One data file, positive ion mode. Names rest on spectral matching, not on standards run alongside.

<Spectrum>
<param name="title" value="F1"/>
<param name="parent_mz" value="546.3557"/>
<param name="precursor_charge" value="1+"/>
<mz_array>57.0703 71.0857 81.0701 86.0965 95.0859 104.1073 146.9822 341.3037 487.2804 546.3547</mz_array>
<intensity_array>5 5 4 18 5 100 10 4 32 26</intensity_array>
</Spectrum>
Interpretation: Lipid LPC 18:0 (C26H54NO7P, [M+Na]+), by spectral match. Belongs to lysophosphatidylcholine. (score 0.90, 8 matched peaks). Eluted at 8.3 min.
Fragment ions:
  57.0703 C4H9+
  71.0857 C5H11+
  81.0701 C6H9+
  86.0965 C5H12N+
  95.0859 C7H11+
  104.1073 C5H14NO+
  146.9822 C2H5NaO4P+
  487.2804 C23H45NaO7P+
  546.3547 precursor

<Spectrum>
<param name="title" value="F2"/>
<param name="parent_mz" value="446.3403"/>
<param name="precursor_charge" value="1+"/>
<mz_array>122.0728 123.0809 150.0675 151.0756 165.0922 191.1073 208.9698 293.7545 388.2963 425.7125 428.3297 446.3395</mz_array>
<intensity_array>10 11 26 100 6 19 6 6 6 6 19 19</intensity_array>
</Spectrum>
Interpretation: Formula only (level 4): C26H43N3O3, [M+H]+. Eluted at 8.6 min.
Fragment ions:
  123.0809 C8H11O+
  150.0675 C7H8N3O+
  151.0756 C9H11O2+
  165.0922 C10H13O2+
  191.1073 C12H15O2+
  388.2963 C23H38N3O2+
  428.3297 C26H42N3O2+
  446.3395 precursor

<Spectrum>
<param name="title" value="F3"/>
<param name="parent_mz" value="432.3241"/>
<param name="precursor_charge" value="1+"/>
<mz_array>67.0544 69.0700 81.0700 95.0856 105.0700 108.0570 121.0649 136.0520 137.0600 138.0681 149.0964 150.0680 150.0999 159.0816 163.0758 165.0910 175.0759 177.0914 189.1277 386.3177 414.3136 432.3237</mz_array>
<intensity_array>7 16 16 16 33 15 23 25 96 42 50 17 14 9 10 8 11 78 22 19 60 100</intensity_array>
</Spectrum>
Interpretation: C25H42N3O3+ fits the precursor and fragments; [M+H]+ of C25H41N3O3. Structure not assigned. Eluted at 8.7 min.
Fragment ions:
  67.0544 C5H7+
  69.0700 C5H9+
  81.0700 C6H9+
  95.0856 C7H11+
  105.0700 C8H9+
  108.0570 C7H8O+•
  121.0649 C8H9O+
  137.0600 C8H9O2+
  138.0681 C8H10O2+•
  149.0964 C10H13O+
  150.0680 C9H10O2+•
  159.0816 C11H11O+
  163.0758 C10H11O2+
  165.0910 C10H13O2+
  175.0759 C11H11O2+
  177.0914 C11H13O2+
  189.1277 C13H17O+
  386.3177 C24H40N3O+
  414.3136 C25H40N3O2+
  432.3237 precursor

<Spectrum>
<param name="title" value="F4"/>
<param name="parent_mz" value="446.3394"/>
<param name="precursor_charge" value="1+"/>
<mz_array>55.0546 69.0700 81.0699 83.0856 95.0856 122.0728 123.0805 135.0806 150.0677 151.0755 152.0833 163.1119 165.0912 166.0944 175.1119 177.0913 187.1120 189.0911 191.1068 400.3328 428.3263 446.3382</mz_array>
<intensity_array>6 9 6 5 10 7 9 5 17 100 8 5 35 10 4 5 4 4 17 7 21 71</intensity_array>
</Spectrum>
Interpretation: Formula only (level 4): C26H43N3O3, [M+H]+. Eluted at 8.9 min.
Fragment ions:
  55.0546 C4H7+
  69.0700 C5H9+
  81.0699 C6H9+
  83.0856 C6H11+
  95.0856 C7H11+
  123.0805 C8H11O+
  135.0806 C9H11O+
  151.0755 C9H11O2+
  163.1119 C11H15O+
  165.0912 C10H13O2+
  175.1119 C12H15O+
  177.0913 C11H13O2+
  187.1120 C13H15O+
  189.0911 C12H13O2+
  191.1068 C12H15O2+
  400.3328 C25H42N3O+
  446.3382 precursor

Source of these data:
Sample origin: Mus musculus
Mass spectrometer: Q Exactive
Study: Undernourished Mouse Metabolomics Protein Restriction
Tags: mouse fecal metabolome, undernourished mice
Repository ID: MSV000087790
